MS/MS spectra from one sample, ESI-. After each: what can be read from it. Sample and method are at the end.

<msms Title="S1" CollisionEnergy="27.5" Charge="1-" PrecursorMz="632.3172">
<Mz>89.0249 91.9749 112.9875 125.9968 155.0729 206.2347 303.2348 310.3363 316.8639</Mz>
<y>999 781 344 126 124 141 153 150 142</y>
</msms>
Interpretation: Ion formula C28H52NNaO11P-; adduct and structure open. Another ion of the same compound would help confirm this. (p = 0.93). Retention time: 2.6 min.
Assigned peaks: m/z 89.0249 C3H5O3- | m/z 112.9875 C4HO4- | m/z 155.0729 C8H11O3- | m/z 303.2348 C20H31O2-

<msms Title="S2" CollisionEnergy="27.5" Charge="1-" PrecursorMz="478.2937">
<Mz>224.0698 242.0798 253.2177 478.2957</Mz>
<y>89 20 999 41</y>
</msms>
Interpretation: Likely formula C23H46NO7P ([M-H]-, ion C23H45NO7P-). Class: Glycerophospholipids. (p = 0.99). Retention time: 2.5 min.
Chance of each structure for C23H46NO7P [M-H]-: CCCCCCC=CCCCCCCCC(=O)OCC(O)COP(=O)(O)OCCN(C)C (in silico), p=0.15 | none of these, p=0.85
Assigned peaks: m/z 224.0698 C7H15NO5P- | m/z 253.2177 C16H29O2- | m/z 478.2957 C23H45NO7P- (precursor)

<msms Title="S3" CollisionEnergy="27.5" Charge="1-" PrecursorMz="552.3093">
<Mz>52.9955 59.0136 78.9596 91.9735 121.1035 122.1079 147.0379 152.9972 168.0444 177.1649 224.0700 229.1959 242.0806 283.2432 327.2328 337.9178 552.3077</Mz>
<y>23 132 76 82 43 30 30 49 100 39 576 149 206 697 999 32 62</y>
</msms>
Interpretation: Ion formula C29H47NO7P-; adduct and structure open. (p = 0.97). Retention time: 2.4 min.
Assigned peaks: m/z 59.0136 C2H3O2- | m/z 78.9596 O3P- | m/z 121.1035 C9H13- | m/z 152.9972 C3H6O5P- | m/z 168.0444 C4H11NO4P- | m/z 224.0700 C7H15NO5P- | m/z 229.1959 C17H25- | m/z 242.0806 C7H17NO6P- | m/z 283.2432 C21H31- | m/z 552.3077 C29H47NO7P- (precursor)

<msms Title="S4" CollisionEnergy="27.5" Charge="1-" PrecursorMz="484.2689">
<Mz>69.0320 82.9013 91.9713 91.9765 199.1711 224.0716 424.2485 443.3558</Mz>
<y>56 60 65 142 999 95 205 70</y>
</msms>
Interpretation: Level 3: LPC 12:0 | C20H42NO7P | [M+HCOO]-. Retention time: 1.8 min.
Assigned peaks: m/z 199.1711 C12H23O2- | m/z 424.2485 C19H39NO7P-

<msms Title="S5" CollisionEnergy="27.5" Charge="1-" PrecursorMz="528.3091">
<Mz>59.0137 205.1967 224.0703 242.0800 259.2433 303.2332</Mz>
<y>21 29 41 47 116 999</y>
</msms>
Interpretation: Likely formula C27H48NO7P ([M-H]-, ion C27H47NO7P-). (p = 0.99). Retention time: 2.5 min.
Assigned peaks: m/z 224.0703 C7H15NO5P- | m/z 242.0800 C7H17NO6P- | m/z 259.2433 C19H31- | m/z 303.2332 C20H31O2-

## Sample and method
Acquired on: Thermo Q Exactive Orbitrap
Sample metadata: run type: pooled QC; chromatography: Reversed phase; Thermo Acclaim C30 (150 x 2.1mm,3um); material: Blood (plasma)
Study: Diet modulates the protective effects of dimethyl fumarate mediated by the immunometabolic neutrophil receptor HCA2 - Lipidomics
